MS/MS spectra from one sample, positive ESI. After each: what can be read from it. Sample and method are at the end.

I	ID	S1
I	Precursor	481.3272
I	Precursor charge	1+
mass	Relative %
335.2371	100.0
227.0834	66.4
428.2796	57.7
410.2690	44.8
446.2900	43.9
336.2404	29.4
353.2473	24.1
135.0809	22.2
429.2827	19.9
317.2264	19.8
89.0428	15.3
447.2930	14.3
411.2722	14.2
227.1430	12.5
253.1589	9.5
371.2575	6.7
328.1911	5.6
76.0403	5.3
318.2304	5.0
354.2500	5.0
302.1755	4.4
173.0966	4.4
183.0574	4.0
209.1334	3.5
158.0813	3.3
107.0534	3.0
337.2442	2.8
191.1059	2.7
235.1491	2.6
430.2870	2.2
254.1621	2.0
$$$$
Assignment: Ion C26H45N2O6+, likely [M+NH4]+ of C26H41NO6; structure open. Class: Steroids and steroid derivatives. RT 6.4 min.
Candidates for C26H41NO6 [M+NH4]+, with the chance of each: 7-oxo-glycodeoxycholate, CC(CCC(=O)NCC(=O)O)C1CCC2C3C(=O)CC4CC(O)CCC4(C)C3CC(O)C12C, p=0.60; not listed, p=0.40
Peaks: 446.2900 C26H40NO5+ (loss of H2O + NH3); 428.2796 C26H38NO4+ (loss of 2 H2O + NH3); 410.2690 C26H36NO3+ (loss of H9NO3); 353.2473 C24H33O2+; 335.2371 C24H31O+; 317.2264 C24H29+; 253.1589 C18H21O+; 227.1430 C16H19O+; 227.0834 C13H11N2O2+; 173.0966 C12H13O+; 135.0809 C9H11O+; 76.0403 C2H6NO2+

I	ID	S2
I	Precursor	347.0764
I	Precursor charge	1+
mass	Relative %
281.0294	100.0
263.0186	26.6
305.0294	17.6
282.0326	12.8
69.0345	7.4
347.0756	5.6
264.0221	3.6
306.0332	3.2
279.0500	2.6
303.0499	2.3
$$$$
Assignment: Precursor ion composition C17H15O8+; no structure assigned. RT 6.5 min.
Peaks: 347.0756 C17H15O8+ (precursor); 305.0294 C14H9O8+ (loss of C3H6); 281.0294 C12H9O8+ (loss of C5H6); 263.0186 C12H7O7+ (loss of C5H8O); 69.0345 C4H5O+

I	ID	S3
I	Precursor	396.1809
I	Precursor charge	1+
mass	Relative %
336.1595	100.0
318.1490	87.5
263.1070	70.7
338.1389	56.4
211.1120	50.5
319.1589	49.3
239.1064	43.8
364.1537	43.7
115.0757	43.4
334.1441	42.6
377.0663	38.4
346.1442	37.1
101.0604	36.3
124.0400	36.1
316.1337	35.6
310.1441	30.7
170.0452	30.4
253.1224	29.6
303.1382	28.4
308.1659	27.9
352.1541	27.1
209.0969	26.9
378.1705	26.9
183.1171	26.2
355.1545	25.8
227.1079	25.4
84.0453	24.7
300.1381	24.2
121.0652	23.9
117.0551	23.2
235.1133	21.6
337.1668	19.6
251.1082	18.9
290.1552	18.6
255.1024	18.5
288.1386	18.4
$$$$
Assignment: Ion C23H26NO5+, likely [M+H]+ of C23H25NO5; structure open. RT 6.5 min.
Peaks: 378.1705 C23H24NO4+ (loss of H2O); 355.1545 C21H23O5+ (loss of C2H3N); 352.1541 C21H22NO4+ (loss of C2H4O); 346.1442 C22H20NO3+ (loss of CH6O2); 338.1389 C20H20NO4+ (loss of C3H6O); 336.1595 C21H22NO3+ (loss of C2H4O2); 334.1441 C21H20NO3+ (loss of C2H6O2); 319.1589 C21H21NO2+•; 318.1490 C21H20NO2+ (loss of C2H6O3); 316.1337 C21H18NO2+ (loss of C2H8O3); 310.1441 C19H20NO3+ (loss of C4H6O2); 308.1659 C20H22NO2+ (loss of C3H4O3); 303.1382 C21H19O2+ (loss of C2H7NO3); 300.1381 C21H18NO+ (loss of C2H8O4); 290.1552 C20H20NO+; 288.1386 C20H18NO+; 263.1070 C18H15O2+; 255.1024 C16H15O3+; 253.1224 C17H17O2+; 251.1082 C17H15O2+; 235.1133 C17H15O+; 227.1079 C15H15O2+; 211.1120 C15H15O+; 209.0969 C15H13O+; 183.1171 C14H15+; 170.0452 C7H8NO4+; 124.0400 C6H6NO2+; 121.0652 C8H9O+; 117.0551 C5H9O3+; 115.0757 C6H11O2+; 101.0604 C5H9O2+; 84.0453 C4H6NO+

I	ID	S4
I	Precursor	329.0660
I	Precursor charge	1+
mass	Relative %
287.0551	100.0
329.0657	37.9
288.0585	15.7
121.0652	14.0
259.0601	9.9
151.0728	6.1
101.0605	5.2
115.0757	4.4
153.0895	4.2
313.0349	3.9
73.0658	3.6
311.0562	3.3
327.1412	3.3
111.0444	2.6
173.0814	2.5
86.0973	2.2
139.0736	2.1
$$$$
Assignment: Ion C17H13O7+; neutral C17H12O7, RDBE 12; structure open. RT 6.5 min.
Peaks: 329.0657 C17H13O7+ (precursor); 287.0551 C15H11O6+ (loss of C2H2O); 259.0601 C14H11O5+ (loss of C3H2O2)

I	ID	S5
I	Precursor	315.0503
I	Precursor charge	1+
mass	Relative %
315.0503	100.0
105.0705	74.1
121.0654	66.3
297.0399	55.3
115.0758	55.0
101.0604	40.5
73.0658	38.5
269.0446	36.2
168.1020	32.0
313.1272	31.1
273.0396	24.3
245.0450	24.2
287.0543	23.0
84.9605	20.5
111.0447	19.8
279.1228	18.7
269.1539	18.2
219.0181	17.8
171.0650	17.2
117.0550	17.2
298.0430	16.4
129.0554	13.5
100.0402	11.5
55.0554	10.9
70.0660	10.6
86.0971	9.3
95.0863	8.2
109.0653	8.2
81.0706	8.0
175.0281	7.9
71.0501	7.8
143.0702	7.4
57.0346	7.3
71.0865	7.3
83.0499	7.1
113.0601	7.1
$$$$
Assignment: Formula only (level 4): ion C16H11O7+; adduct uncertain. RT 6.5 min.
Peaks: 315.0503 C16H11O7+ (precursor); 297.0399 C16H9O6+ (loss of H2O); 273.0396 C14H9O6+ (loss of C2H2O); 269.0446 C15H9O5+ (loss of CH2O2); 245.0450 C13H9O5+ (loss of C3H2O2)

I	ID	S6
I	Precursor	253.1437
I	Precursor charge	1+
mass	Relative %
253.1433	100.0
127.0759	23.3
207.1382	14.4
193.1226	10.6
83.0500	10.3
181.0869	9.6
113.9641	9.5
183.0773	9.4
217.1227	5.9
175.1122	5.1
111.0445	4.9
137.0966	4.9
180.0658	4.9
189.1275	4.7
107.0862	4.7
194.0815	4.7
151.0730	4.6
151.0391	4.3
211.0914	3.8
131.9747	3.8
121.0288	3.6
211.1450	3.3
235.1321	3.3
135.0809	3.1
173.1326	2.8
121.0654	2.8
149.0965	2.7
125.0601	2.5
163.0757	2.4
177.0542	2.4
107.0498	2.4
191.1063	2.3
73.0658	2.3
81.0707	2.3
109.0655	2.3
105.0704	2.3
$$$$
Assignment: Ion formula probably C14H21O4+. RT 6.5 min.
Peaks: 253.1433 C14H21O4+ (precursor); 217.1227 C14H17O2+ (loss of 2 H2O); 207.1382 C13H19O2+ (loss of CH2O2); 193.1226 C12H17O2+ (loss of C2H4O2); 189.1275 C13H17O+ (loss of CH2O2 + H2O); 181.0869 C10H13O3+ (loss of C4H8O); 175.1122 C12H15O+ (loss of C2H6O3); 173.1326 C13H17+ (loss of CH4O4); 163.0757 C10H11O2+ (loss of C4H10O2); 151.0391 C8H7O3+; 149.0965 C10H13O+; 137.0966 C9H13O+; 135.0809 C9H11O+; 127.0759 C7H11O2+; 125.0601 C7H9O2+; 121.0654 C8H9O+; 121.0288 C7H5O2+; 111.0445 C6H7O2+; 109.0655 C7H9O+; 107.0862 C8H11+; 107.0498 C7H7O+; 105.0704 C8H9+; 83.0500 C5H7O+; 81.0707 C6H9+; 73.0658 C4H9O+

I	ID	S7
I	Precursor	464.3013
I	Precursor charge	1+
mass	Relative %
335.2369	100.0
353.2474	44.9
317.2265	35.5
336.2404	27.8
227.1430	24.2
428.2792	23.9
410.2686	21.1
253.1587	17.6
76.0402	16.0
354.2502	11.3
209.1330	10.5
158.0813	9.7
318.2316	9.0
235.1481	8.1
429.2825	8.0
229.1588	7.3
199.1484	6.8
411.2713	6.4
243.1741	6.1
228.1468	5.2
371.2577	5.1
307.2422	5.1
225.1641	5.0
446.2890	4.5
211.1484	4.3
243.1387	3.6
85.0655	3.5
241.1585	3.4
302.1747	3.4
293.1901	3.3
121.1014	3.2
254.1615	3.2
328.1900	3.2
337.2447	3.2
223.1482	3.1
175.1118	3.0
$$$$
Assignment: The ion is C26H42NO6+. RT 6.5 min.
Peaks: 428.2792 C26H38NO4+ (loss of 2 H2O); 353.2474 C24H33O2+; 335.2369 C24H31O+; 317.2265 C24H29+; 307.2422 C23H31+; 253.1587 C18H21O+; 243.1741 C17H23O+; 235.1481 C18H19+; 229.1588 C16H21O+; 227.1430 C16H19O+; 225.1641 C17H21+; 211.1484 C16H19+; 209.1330 C16H17+; 199.1484 C15H19+; 158.0813 C7H12NO3+; 76.0402 C2H6NO2+

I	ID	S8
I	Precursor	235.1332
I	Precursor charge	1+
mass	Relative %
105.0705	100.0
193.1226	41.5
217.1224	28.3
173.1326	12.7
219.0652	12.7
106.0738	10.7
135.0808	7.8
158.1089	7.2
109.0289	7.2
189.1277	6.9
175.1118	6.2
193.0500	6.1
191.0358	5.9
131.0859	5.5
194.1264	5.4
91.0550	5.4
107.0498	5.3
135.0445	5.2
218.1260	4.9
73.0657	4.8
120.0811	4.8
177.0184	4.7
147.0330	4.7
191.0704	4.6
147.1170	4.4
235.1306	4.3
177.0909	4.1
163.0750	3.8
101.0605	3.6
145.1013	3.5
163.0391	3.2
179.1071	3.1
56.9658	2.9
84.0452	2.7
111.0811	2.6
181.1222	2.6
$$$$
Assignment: The ion is C14H19O3+. RT 6.5 min.
Peaks: 217.1224 C14H17O2+ (loss of H2O); 193.1226 C12H17O2+ (loss of C2H2O); 191.0704 C11H11O3+ (loss of C3H8); 189.1277 C13H17O+ (loss of CH2O2); 177.0909 C11H13O2+ (loss of C3H6O); 175.1118 C12H15O+ (loss of C2H4O2); 173.1326 C13H17+ (loss of CH2O3); 147.1170 C11H15+ (loss of C3H4O3); 135.0808 C9H11O+; 135.0445 C8H7O2+; 131.0859 C10H11+; 109.0289 C6H5O2+; 107.0498 C7H7O+; 105.0705 C8H9+; 91.0550 C7H7+; 73.0657 C4H9O+

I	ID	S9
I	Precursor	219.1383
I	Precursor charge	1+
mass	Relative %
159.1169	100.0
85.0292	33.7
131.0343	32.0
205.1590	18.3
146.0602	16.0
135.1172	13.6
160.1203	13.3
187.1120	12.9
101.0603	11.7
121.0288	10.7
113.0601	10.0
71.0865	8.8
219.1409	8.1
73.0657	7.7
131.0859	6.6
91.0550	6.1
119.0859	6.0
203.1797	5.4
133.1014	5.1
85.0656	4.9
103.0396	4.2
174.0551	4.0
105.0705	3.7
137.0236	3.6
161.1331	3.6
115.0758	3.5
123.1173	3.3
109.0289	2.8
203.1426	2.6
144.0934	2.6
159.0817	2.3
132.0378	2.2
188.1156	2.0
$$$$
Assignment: The ion is C14H19O2+. RT 6.6 min.
Peaks: 219.1409 C14H19O2+ (precursor); 187.1120 C13H15O+ (loss of CH4O); 159.1169 C12H15+ (loss of C2H4O2); 135.1172 C10H15+ (loss of C4H4O2); 133.1014 C10H13+ (loss of C4H6O2); 131.0859 C10H11+ (loss of C4H8O2); 121.0288 C7H5O2+ (loss of C7H14); 119.0859 C9H11+; 113.0601 C6H9O2+; 101.0603 C5H9O2+; 91.0550 C7H7+; 85.0656 C5H9O+; 85.0292 C4H5O2+; 73.0657 C4H9O+; 71.0865 C5H11+

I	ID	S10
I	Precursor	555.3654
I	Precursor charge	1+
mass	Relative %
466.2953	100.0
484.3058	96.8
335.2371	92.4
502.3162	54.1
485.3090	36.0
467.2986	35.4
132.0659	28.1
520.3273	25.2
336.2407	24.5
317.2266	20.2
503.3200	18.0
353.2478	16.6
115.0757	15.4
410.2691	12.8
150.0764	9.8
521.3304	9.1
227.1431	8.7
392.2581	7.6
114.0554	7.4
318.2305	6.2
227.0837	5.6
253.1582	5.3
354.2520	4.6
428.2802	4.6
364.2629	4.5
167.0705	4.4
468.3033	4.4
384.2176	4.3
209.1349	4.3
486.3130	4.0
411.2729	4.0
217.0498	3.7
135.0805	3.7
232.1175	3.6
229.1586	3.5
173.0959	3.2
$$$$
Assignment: Ion C29H51N2O8+, likely [M+NH4]+ of C29H47NO8; structure open. Class: Steroids and steroid derivatives. RT 6.6 min.
Candidates for C29H47NO8 [M+NH4]+, with the chance of each: CC(CCC(=O)NCC(=O)OCC(O)CO)C1CCC2C3C(=O)CC4CC(O)CCC4(C)C3CC(O)C12C (in silico), p=0.16; not listed, p=0.84
Peaks: 520.3273 C29H46NO7+ (loss of H2O + NH3); 502.3162 C29H44NO6+ (loss of 2 H2O + NH3); 484.3058 C29H42NO5+ (loss of H9NO3); 466.2953 C29H40NO4+ (loss of H11NO4); 428.2802 C26H38NO4+; 410.2691 C26H36NO3+; 392.2581 C26H34NO2+; 227.1431 C16H19O+; 167.0705 C9H11O3+; 150.0764 C5H12NO4+; 132.0659 C5H10NO3+; 115.0757 C6H11O2+; 114.0554 C5H8NO2+

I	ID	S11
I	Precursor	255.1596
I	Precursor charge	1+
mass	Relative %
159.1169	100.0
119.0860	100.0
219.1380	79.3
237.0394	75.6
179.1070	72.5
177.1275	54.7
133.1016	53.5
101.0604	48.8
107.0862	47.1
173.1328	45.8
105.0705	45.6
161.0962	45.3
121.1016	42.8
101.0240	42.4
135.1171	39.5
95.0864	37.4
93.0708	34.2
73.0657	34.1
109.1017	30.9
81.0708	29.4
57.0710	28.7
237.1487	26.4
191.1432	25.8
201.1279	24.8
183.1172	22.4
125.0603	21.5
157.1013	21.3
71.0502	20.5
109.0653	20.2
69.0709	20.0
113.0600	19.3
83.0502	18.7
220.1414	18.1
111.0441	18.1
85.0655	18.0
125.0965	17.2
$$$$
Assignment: Ion C14H23O4+, likely [M+H]+ of C14H22O4; structure open. RT 6.7 min.
Peaks: 237.1487 C14H21O3+ (loss of H2O); 219.1380 C14H19O2+ (loss of 2 H2O); 201.1279 C14H17O+ (loss of 3 H2O); 191.1432 C13H19O+ (loss of CH2O2 + H2O); 183.1172 C14H15+ (loss of H8O4); 179.1070 C11H15O2+ (loss of C3H8O2); 177.1275 C12H17O+ (loss of C2H6O3); 173.1328 C13H17+ (loss of CH6O4); 161.0962 C11H13O+ (loss of C3H10O3); 159.1169 C12H15+ (loss of C2H8O4); 157.1013 C12H13+ (loss of C2H10O4); 135.1171 C10H15+; 133.1016 C10H13+; 125.0965 C8H13O+; 125.0603 C7H9O2+; 121.1016 C9H13+; 119.0860 C9H11+; 113.0600 C6H9O2+; 111.0441 C6H7O2+; 109.1017 C8H13+; 109.0653 C7H9O+; 107.0862 C8H11+; 105.0705 C8H9+; 101.0604 C5H9O2+; 101.0240 C4H5O3+; 95.0864 C7H11+; 93.0708 C7H9+; 85.0655 C5H9O+; 83.0502 C5H7O+; 81.0708 C6H9+; 73.0657 C4H9O+; 71.0502 C4H7O+; 69.0709 C5H9+; 57.0710 C4H9+

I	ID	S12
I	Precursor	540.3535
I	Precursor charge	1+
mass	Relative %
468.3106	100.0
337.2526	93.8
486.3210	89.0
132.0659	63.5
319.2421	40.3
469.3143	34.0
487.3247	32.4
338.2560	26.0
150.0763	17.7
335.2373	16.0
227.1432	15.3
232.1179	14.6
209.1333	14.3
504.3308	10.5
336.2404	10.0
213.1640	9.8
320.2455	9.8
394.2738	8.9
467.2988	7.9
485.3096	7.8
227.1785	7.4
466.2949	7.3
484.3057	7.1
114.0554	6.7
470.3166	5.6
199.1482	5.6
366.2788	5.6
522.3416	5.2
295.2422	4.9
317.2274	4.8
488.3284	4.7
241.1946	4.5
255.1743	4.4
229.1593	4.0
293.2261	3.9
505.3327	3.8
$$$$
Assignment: Ion C29H50NO8+, likely [M+H]+ of C29H49NO8; structure open. RT 6.7 min.
Candidates for C29H49NO8 [M+H]+, with the chance of each: CC(CCC(=O)NCC(=O)OCC(O)CO)C1CCC2C3C(O)CC4CC(O)CCC4(C)C3CC(O)C12C (in silico), p=0.21; not listed, p=0.79
Peaks: 394.2738 C26H36NO2+; 336.2404 C16H34NO6+; 295.2422 C22H31+; 255.1743 C18H23O+; 232.1179 C10H18NO5+; 229.1593 C16H21O+; 227.1432 C16H19O+; 213.1640 C16H21+; 209.1333 C16H17+; 199.1482 C15H19+; 150.0763 C5H12NO4+; 132.0659 C5H10NO3+; 114.0554 C5H8NO2+

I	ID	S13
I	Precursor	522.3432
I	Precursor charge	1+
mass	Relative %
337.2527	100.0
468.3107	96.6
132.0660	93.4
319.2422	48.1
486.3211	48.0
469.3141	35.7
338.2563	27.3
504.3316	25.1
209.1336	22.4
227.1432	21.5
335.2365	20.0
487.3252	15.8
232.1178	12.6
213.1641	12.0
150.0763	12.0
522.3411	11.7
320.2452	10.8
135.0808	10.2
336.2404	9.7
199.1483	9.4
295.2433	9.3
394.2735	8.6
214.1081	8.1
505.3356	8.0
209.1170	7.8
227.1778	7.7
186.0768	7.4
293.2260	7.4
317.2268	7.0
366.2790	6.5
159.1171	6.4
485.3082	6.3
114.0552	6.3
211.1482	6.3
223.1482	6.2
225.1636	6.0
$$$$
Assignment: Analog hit: Pro-CA | CC(CCC(=O)N1CCCC1C(=O)O)C1CCC2C3C(O)CC4CC(O)CCC4(C)C3CC(O)C12C | [M+H]+ | delta +15.9949 | +O. (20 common, 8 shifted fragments) So [M+H]+ of C29H47NO7. The formula is firmer than the structure. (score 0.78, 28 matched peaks). RT 6.7 min.
Peaks: 522.3411 C29H48NO7+ (precursor); 486.3211 C29H44NO5+ (loss of 2 H2O); 295.2433 C22H31+; 227.1432 C16H19O+; 225.1636 C17H21+; 214.1081 C10H16NO4+; 213.1641 C16H21+; 211.1482 C16H19+; 209.1336 C16H17+; 199.1483 C15H19+; 159.1171 C12H15+; 135.0808 C9H11O+; 132.0660 C5H10NO3+; 114.0552 C5H8NO2+

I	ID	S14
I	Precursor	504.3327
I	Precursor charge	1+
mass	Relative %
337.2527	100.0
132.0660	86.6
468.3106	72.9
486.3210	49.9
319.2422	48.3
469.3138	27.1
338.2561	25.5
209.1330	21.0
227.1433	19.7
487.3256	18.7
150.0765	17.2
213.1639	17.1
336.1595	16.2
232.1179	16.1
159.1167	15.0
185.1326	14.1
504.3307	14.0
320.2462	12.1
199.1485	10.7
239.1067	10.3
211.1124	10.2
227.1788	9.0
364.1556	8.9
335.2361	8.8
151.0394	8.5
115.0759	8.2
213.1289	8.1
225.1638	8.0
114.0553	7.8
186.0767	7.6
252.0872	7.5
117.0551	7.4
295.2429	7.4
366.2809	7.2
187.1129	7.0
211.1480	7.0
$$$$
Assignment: The ion is C29H46NO6+. Class: Steroids and steroid derivatives. RT 6.7 min.
Peaks: 504.3307 C29H46NO6+ (precursor); 486.3210 C29H44NO5+ (loss of H2O); 468.3106 C29H42NO4+ (loss of 2 H2O); 366.2809 C25H36NO+; 337.2527 C24H33O+; 336.1595 C18H24O6+•; 295.2429 C22H31+; 252.0872 C12H14NO5+; 239.1067 C16H15O2+; 232.1179 C10H18NO5+; 227.1433 C16H19O+; 225.1638 C17H21+; 213.1639 C16H21+; 213.1289 C15H17O+; 211.1480 C16H19+; 211.1124 C15H15O+; 209.1330 C16H17+; 199.1485 C15H19+; 187.1129 C13H15O+; 186.0767 C8H12NO4+; 185.1326 C14H17+; 159.1167 C12H15+; 151.0394 C8H7O3+; 150.0765 C5H12NO4+; 132.0660 C5H10NO3+; 117.0551 C5H9O3+; 115.0759 C6H11O2+; 114.0553 C5H8NO2+

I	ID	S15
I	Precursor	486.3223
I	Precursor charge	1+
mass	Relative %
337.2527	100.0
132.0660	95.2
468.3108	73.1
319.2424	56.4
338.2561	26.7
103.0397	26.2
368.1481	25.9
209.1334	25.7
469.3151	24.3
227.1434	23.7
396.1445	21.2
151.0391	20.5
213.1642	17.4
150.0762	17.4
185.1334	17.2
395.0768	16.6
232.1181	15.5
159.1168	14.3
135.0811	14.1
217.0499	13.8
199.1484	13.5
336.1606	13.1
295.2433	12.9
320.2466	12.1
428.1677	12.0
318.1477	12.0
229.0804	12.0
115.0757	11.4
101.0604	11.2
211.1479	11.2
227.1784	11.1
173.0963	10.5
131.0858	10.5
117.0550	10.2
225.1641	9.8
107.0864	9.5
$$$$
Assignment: Ion formula probably C29H44NO5+. Possibly an in-source product of S12. RT 6.7 min.
Peaks: 468.3108 C29H42NO4+ (loss of H2O); 337.2527 C24H33O+; 319.2424 C24H31+; 318.1477 C18H22O5+•; 295.2433 C22H31+; 232.1181 C10H18NO5+; 227.1434 C16H19O+; 225.1641 C17H21+; 217.0499 C12H9O4+; 213.1642 C16H21+; 209.1334 C16H17+; 199.1484 C15H19+; 185.1334 C14H17+; 173.0963 C12H13O+; 159.1168 C12H15+; 151.0391 C8H7O3+; 150.0762 C5H12NO4+; 135.0811 C9H11O+; 132.0660 C5H10NO3+; 131.0858 C10H11+; 117.0550 C5H9O3+; 115.0757 C6H11O2+; 107.0864 C8H11+; 103.0397 C4H7O3+; 101.0604 C5H9O2+

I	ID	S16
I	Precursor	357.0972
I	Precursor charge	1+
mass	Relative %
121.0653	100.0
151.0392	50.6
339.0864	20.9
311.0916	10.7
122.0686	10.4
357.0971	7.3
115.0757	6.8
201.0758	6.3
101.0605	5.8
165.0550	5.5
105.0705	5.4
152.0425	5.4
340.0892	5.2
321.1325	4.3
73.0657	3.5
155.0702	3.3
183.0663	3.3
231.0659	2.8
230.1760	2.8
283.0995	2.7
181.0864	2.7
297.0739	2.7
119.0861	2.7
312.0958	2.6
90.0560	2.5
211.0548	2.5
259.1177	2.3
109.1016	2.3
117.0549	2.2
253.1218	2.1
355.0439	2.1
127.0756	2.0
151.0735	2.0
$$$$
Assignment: Formula only (level 4): ion C19H17O7+; adduct uncertain. RT 6.7 min.
Peaks: 357.0971 C19H17O7+ (precursor); 339.0864 C19H15O6+ (loss of H2O); 311.0916 C18H15O5+ (loss of CH2O2); 165.0550 C9H9O3+; 151.0392 C8H7O3+; 121.0653 C8H9O+; 105.0705 C8H9+; 101.0605 C5H9O2+

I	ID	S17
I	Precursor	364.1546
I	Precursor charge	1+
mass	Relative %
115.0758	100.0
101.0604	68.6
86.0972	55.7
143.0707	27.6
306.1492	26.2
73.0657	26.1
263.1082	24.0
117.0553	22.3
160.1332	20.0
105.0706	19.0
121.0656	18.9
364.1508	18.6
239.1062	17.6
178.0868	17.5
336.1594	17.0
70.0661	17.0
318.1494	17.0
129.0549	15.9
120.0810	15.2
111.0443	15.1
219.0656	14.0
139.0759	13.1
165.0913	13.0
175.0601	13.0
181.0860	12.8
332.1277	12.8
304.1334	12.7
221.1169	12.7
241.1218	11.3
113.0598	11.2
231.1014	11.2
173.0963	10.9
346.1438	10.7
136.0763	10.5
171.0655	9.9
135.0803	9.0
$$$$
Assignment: Ion formula probably C22H22NO4+. RT 6.7 min.
Peaks: 346.1438 C22H20NO3+ (loss of H2O); 336.1594 C21H22NO3+ (loss of CO); 318.1494 C21H20NO2+ (loss of CH2O2); 306.1492 C20H20NO2+ (loss of C2H2O2); 304.1334 C20H18NO2+ (loss of C2H4O2); 263.1082 C18H15O2+; 231.1014 C14H15O3+; 219.0656 C12H11O4+; 181.0860 C10H13O3+; 178.0868 C10H12NO2+; 173.0963 C12H13O+; 171.0655 C8H11O4+; 165.0913 C10H13O2+; 143.0707 C7H11O3+; 139.0759 C8H11O2+; 136.0763 C8H10NO+; 135.0803 C9H11O+; 129.0549 C6H9O3+; 121.0656 C8H9O+; 120.0810 C8H10N+; 117.0553 C5H9O3+; 115.0758 C6H11O2+; 113.0598 C6H9O2+; 111.0443 C6H7O2+; 105.0706 C8H9+; 101.0604 C5H9O2+; 86.0972 C5H12N+; 73.0657 C4H9O+; 70.0661 C4H8N+

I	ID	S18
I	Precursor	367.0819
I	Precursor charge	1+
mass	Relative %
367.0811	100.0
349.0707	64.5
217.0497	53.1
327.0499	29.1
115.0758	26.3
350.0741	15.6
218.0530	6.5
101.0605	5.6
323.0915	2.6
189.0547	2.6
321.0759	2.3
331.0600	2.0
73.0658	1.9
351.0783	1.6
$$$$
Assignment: Level 4: C20H15O7+. RT 6.8 min.
Peaks: 367.0811 C20H15O7+ (precursor); 349.0707 C20H13O6+ (loss of H2O); 327.0499 C17H11O7+ (loss of C3H4); 323.0915 C19H15O5+ (loss of CO2); 217.0497 C12H9O4+

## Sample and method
Organism or sample type: Fusarium fujikuroi
MS platform: Q Exactive
Medium: low-nitrogen ICI medium (6 mM NH4NO3)
Material: culture extract
Treatment: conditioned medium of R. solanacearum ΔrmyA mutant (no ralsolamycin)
Title: Fusarium
Accession: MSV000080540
